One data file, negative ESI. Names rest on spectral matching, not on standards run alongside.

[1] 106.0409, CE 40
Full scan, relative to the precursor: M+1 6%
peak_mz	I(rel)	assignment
64.0186	7	C4H2N-
65.0139	12	C3HN2-
79.0295	1	C4H3N2-
83.0179	1
92.0835	1
106.0409	100	precursor
Call: C5H4N3-; most likely C5H5N3 as [M-H]-. No structure assigned. Elutes at 11.0 min.
Candidates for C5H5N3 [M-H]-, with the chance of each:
- 0.06 2-(1-aminoethylidene)propanedinitrile, CC(N)=C(C#N)C#N
- 0.05 CC(CC#N)=NC#N (in silico)
- 0.89 not listed

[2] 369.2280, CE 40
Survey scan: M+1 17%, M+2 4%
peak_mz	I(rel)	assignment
59.0133	5	C2H3O2- acetate or sugar cross-ring ion
69.0340	14	C4H5O-
92.0844	21
125.0974	23	C8H13O- (piece *C=CC(O)CCCCC)
151.1138	5	C10H15O-
167.1080	4
169.0871	100	C9H13O3-
195.1033	36	C11H15O3-
Call: C20H34O6, seen as [M-H]-. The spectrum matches TXB2, CCCCCC(O)C=CC1OC(O)CC(O)C1CC=CCCCC(=O)O (MSI level 2). Class: Lipids and lipid-like molecules / Fatty Acyls. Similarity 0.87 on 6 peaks. Elutes at 10.5 min.

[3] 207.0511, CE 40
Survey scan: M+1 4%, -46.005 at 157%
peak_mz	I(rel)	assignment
69.0676	53
73.0289	100	C3H5O2-
75.9618	59
75.9964	65
125.8985	59
161.0462	73	C6H9O5-
Call: Ion formula C7H11O7-; adduct and structure open. Elutes at 10.6 min.

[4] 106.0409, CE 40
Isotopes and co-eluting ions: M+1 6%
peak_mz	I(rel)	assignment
50.9910	1
58.0334	1
64.0187	11	C4H2N-
65.0139	17	C3HN2-
79.0297	1	C4H3N2-
92.0854	4
106.0409	100	precursor
Call: C5H4N3-; most likely C5H5N3 as [M-H]-. No structure assigned. Elutes at 10.7 min.
Candidates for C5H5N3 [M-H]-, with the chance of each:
- 0.06 2-(1-aminoethylidene)propanedinitrile, CC(N)=C(C#N)C#N
- 0.05 CC(CC#N)=NC#N (in silico)
- 0.89 not listed

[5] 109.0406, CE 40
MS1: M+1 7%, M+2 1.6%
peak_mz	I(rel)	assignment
58.0292	7
65.0139	7	C3HN2-
65.9977	4	C3NO-
67.0295	100	C3H3N2-
68.0135	6	C3H2NO-
82.0297	22	C4H4NO-
92.0836	23
109.0408	32	precursor
Call: C5H5N2O-; most likely C5H6N2O as [M-H]-. No structure assigned. Elutes at 10.3 min.
Candidates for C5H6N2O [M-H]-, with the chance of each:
- 0.43 N-[(Z)-2-cyanoethenyl]acetamide, CC(=O)NC=CC#N
- 0.08 N-(1-cyanoethenyl)acetamide, C=C(C#N)NC(C)=O
- 0.49 not listed

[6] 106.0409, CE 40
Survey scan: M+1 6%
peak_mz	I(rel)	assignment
64.0187	10	C4H2N-
65.0139	18	C3HN2-
86.0830	1
86.0886	1
106.0409	100	precursor
Call: C5H4N3-; most likely C5H5N3 as [M-H]-. No structure assigned. Elutes at 11.4 min.

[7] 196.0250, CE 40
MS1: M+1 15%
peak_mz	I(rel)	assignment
107.0143	9
125.0245	15	C6H5O3-
135.0091	48
153.0196	29	C7H5O4-
181.0014	100
196.0252	37	precursor
Call: C8H6NO5-; most likely C8H7NO5 as [M-H]-. No structure assigned. Elutes at 11.2 min.
Candidates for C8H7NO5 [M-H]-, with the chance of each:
- 0.57 5-Nitrovanillin, COc1cc(C=O)cc([N+](=O)[O-])c1O
- 0.43 not listed

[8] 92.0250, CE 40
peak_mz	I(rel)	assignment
65.0139	100	C3HN2-
92.0249	44	precursor
Call: C4H2N3-; most likely C4H3N3 as [M-H]-. No structure assigned. Elutes at 10.2 min.

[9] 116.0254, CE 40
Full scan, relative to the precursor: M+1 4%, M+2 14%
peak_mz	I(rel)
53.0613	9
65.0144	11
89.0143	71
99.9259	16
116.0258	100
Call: C6H2N3-; most likely C6H3N3 as [M-H]-. No structure assigned. Elutes at 11.2 min.
Candidates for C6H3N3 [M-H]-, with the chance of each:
- 0.37 prop-2-ene-1,1,3-tricarbonitrile, N#CC=CC(C#N)C#N
- 0.05 1H-pyrrole-3,4-dicarbonitrile, N#Cc1c[nH]cc1C#N
- 0.58 not listed

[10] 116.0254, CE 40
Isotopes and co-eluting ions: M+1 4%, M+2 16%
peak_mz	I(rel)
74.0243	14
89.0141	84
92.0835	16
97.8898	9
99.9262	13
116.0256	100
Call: C6H2N3-; most likely C6H3N3 as [M-H]-. No structure assigned. Elutes at 11.0 min.
Candidates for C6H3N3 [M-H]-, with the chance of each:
- 0.10 prop-1-ene-1,1,3-tricarbonitrile, N#CCC=C(C#N)C#N
- 0.04 1H-pyrrole-3,4-dicarbonitrile, N#Cc1c[nH]cc1C#N
- 0.03 1H-pyrrole-2,3-dicarbonitrile, N#Cc1cc[nH]c1C#N
- 0.83 not listed

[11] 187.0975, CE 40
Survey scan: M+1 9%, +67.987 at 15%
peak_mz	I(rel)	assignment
59.0132	5	C2H3O2-
71.0133	8	C3H3O2-
89.0240	37	C3H5O3-
115.0765	100	C6H11O2-
125.0975	8	C8H13O-
142.0663	7
Call: C9H15O4-; most likely C9H16O4 as [M-H]-. No structure assigned. Elutes at 11.2 min.

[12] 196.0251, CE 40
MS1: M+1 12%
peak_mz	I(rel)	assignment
92.0814	7
92.0872	5
107.0138	6
125.0249	17	C6H5O3-
135.0091	60
153.0188	23	C7H5O4-
181.0015	100
196.0249	25	precursor
Call: C8H6NO5-; most likely C8H7NO5 as [M-H]-. No structure assigned. Elutes at 10.7 min.
Candidates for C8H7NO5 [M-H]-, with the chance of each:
- 0.57 5-Nitrovanillin, COc1cc(C=O)cc([N+](=O)[O-])c1O
- 0.43 not listed

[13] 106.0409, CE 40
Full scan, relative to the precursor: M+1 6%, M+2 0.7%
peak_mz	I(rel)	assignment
64.0186	10	C4H2N-
65.0139	18	C3HN2-
92.0837	2
106.0409	100	precursor
Call: C5H4N3-; most likely C5H5N3 as [M-H]-. No structure assigned. Elutes at 10.3 min.
Candidates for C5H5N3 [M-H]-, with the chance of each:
- 0.06 2-(1-aminoethylidene)propanedinitrile, CC(N)=C(C#N)C#N
- 0.05 CC(CC#N)=NC#N (in silico)
- 0.89 not listed

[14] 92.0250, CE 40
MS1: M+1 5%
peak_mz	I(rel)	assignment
65.0139	100	C3HN2-
92.0250	44	precursor
Call: C4H2N3-; most likely C4H3N3 as [M-H]-. No structure assigned. Class: Organonitrogen compounds. Elutes at 10.8 min.
Candidates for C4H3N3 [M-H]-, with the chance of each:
- 0.29 2-(aminomethylidene)propanedinitrile, N#CC(C#N)=CN
- 0.05 2-aminobut-2-enedinitrile, N#CC=C(N)C#N
- 0.04 1H-pyrazole-4-carbonitrile, N#Cc1cn[nH]c1
- 0.62 not listed

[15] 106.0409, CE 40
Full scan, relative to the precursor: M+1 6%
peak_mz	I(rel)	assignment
64.0186	9	C4H2N-
65.0139	18	C3HN2-
92.0853	1
106.0409	100	precursor
Call: C5H4N3-; most likely C5H5N3 as [M-H]-. No structure assigned. Elutes at 10.5 min.
Candidates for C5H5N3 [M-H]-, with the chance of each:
- 0.06 2-(1-aminoethylidene)propanedinitrile, CC(N)=C(C#N)C#N
- 0.05 CC(CC#N)=NC#N (in silico)
- 0.89 not listed

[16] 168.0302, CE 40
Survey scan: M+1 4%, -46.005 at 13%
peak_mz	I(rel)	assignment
61.9879	22
82.9540	6
83.0248	21
92.0823	16
95.0139	6	C5H3O2-
123.0091	21
153.0068	100
168.0291	8	precursor
Call: Ion formula C7H6NO4-; adduct and structure open. Elutes at 10.4 min.

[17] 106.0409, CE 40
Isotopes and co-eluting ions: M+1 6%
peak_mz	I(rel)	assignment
64.0187	9	C4H2N-
65.0139	14	C3HN2-
76.0775	1
97.9376	1
106.0409	100	precursor
Call: C5H4N3-; most likely C5H5N3 as [M-H]-. No structure assigned. Elutes at 11.2 min.

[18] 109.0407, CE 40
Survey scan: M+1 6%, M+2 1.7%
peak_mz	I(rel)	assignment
50.0641	6
65.0141	12	C3HN2-
67.0295	100	C3H3N2-
68.0135	10	C3H2NO-
79.0294	8	C4H3N2-
82.0296	27	C4H4NO-
92.0827	15
92.0876	8
104.1031	6
109.0407	53	precursor
Call: C5H5N2O-; most likely C5H6N2O as [M-H]-. No structure assigned. Elutes at 11.2 min.
Candidates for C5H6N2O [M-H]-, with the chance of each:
- 0.43 N-[(Z)-2-cyanoethenyl]acetamide, CC(=O)NC=CC#N
- 0.08 N-(1-cyanoethenyl)acetamide, C=C(C#N)NC(C)=O
- 0.49 not listed

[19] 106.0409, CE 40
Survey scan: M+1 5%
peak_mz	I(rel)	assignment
64.0187	12	C4H2N-
65.0139	13	C3HN2-
79.0301	1	C4H3N2-
92.0858	1
106.0409	100	precursor
Call: C5H4N3-; most likely C5H5N3 as [M-H]-. No structure assigned. Elutes at 10.8 min.
Candidates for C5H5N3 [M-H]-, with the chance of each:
- 0.06 2-(1-aminoethylidene)propanedinitrile, CC(N)=C(C#N)C#N
- 0.05 CC(CC#N)=NC#N (in silico)
- 0.89 not listed

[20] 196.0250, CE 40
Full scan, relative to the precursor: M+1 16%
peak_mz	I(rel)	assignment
92.0836	8
107.0138	6
125.0249	22	C6H5O3-
135.0091	54
172.0805	5
181.0018	100
189.9524	5
196.0261	21	precursor
Call: C8H6NO5-; most likely C8H7NO5 as [M-H]-. No structure assigned. Elutes at 10.8 min.
Candidates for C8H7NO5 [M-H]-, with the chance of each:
- 0.56 5-Nitrovanillin, COc1cc(C=O)cc([N+](=O)[O-])c1O
- 0.44 not listed

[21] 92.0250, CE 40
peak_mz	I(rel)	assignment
65.0139	100	C3HN2-
92.0250	38	precursor
Call: C4H2N3-; most likely C4H3N3 as [M-H]-. No structure assigned. Class: Organonitrogen compounds. Elutes at 10.6 min.
Candidates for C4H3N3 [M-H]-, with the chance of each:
- 0.29 2-(aminomethylidene)propanedinitrile, N#CC(C#N)=CN
- 0.05 2-aminobut-2-enedinitrile, N#CC=C(N)C#N
- 0.04 1H-pyrazole-4-carbonitrile, N#Cc1cn[nH]c1
- 0.62 not listed

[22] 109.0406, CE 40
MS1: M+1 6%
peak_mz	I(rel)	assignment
58.0293	13
65.0139	10	C3HN2-
67.0295	100	C3H3N2-
67.9532	6
68.0136	7	C3H2NO-
82.0295	28	C4H4NO-
96.1062	6
109.0408	52	precursor
Call: C5H5N2O-; most likely C5H6N2O as [M-H]-. No structure assigned. Elutes at 10.9 min.
Candidates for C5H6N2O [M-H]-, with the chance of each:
- 0.30 N-[(Z)-2-cyanoethenyl]acetamide, CC(=O)NC=CC#N
- 0.12 N-(1-cyanoethenyl)acetamide, C=C(C#N)NC(C)=O
- 0.04 1-Acetylimidazole, CC(=O)n1ccnc1
- 0.54 not listed

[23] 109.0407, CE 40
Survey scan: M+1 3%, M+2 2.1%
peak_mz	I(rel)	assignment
66.0995	7
67.0295	100	C3H3N2-
68.0136	8	C3H2NO-
69.8942	9
82.0296	24	C4H4NO-
92.0817	11
92.0874	14
109.0408	41	precursor
Call: C5H5N2O-; most likely C5H6N2O as [M-H]-. No structure assigned. Elutes at 10.5 min.
Candidates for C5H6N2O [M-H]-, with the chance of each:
- 0.43 N-[(Z)-2-cyanoethenyl]acetamide, CC(=O)NC=CC#N
- 0.08 N-(1-cyanoethenyl)acetamide, C=C(C#N)NC(C)=O
- 0.49 not listed

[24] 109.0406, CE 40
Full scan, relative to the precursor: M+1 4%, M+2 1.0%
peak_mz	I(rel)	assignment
58.0292	7
65.0139	8	C3HN2-
67.0295	100	C3H3N2-
68.0138	5	C3H2NO-
82.0296	28	C4H4NO-
92.0844	7
109.0408	33	precursor
Call: C5H5N2O-; most likely C5H6N2O as [M-H]-. No structure assigned. Elutes at 11.1 min.
Candidates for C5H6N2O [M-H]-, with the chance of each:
- 0.43 N-[(Z)-2-cyanoethenyl]acetamide, CC(=O)NC=CC#N
- 0.08 N-(1-cyanoethenyl)acetamide, C=C(C#N)NC(C)=O
- 0.49 not listed

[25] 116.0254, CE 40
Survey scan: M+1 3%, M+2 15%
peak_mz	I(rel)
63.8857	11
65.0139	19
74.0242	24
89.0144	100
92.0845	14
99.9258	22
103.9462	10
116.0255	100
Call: C6H2N3-; most likely C6H3N3 as [M-H]-. No structure assigned. Elutes at 10.5 min.
Candidates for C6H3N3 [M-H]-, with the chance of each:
- 0.10 prop-1-ene-1,1,3-tricarbonitrile, N#CCC=C(C#N)C#N
- 0.04 1H-pyrrole-3,4-dicarbonitrile, N#Cc1c[nH]cc1C#N
- 0.03 1H-pyrrole-2,3-dicarbonitrile, N#Cc1cc[nH]c1C#N
- 0.83 not listed

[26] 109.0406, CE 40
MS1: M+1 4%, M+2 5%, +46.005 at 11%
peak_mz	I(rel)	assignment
65.0138	10	C3HN2-
67.0295	100	C3H3N2-
68.0136	7	C3H2NO-
82.0295	14	C4H4NO-
92.0860	13
101.8660	5
103.0861	5
109.0407	35	precursor
Call: C5H5N2O-; most likely C5H6N2O as [M-H]-. No structure assigned. Elutes at 10.7 min.
Candidates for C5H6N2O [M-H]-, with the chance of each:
- 0.43 N-[(Z)-2-cyanoethenyl]acetamide, CC(=O)NC=CC#N
- 0.08 N-(1-cyanoethenyl)acetamide, C=C(C#N)NC(C)=O
- 0.49 not listed

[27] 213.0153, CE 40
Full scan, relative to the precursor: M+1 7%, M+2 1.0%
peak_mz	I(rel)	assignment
80.0137	6	C4H2NO-
92.0839	6
197.9920	100
213.0147	30	precursor
Call: C7H5N2O6-; most likely C7H6N2O6 as [M-H]-. No structure assigned. Elutes at 11.4 min.

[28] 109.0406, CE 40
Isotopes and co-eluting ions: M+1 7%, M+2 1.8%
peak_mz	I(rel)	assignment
58.0292	6
65.0141	9	C3HN2-
65.9980	5	C3NO-
67.0295	100	C3H3N2-
68.0140	7	C3H2NO-
82.0295	11	C4H4NO-
86.9637	5
92.0820	7
92.0866	6
109.0405	45	precursor
Call: C5H5N2O-; most likely C5H6N2O as [M-H]-. No structure assigned. Elutes at 10.2 min.
Candidates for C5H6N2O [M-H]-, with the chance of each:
- 0.43 N-[(Z)-2-cyanoethenyl]acetamide, CC(=O)NC=CC#N
- 0.08 N-(1-cyanoethenyl)acetamide, C=C(C#N)NC(C)=O
- 0.49 not listed

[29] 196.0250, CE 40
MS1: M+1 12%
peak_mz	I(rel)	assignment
92.0841	14
107.0141	9
125.0244	24	C6H5O3-
135.0092	56
153.0193	26	C7H5O4-
181.0017	100
196.0252	22	precursor
Call: C8H6NO5-; most likely C8H7NO5 as [M-H]-. No structure assigned. Elutes at 10.5 min.
Candidates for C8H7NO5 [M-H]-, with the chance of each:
- 0.57 5-Nitrovanillin, COc1cc(C=O)cc([N+](=O)[O-])c1O
- 0.43 not listed

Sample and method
Sample origin: Canis lupus familiaris
Mass spectrometer: Thermo Q Exactive Orbitrap
Study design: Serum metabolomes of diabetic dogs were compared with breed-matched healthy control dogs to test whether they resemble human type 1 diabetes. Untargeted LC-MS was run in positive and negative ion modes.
Material: serum
Run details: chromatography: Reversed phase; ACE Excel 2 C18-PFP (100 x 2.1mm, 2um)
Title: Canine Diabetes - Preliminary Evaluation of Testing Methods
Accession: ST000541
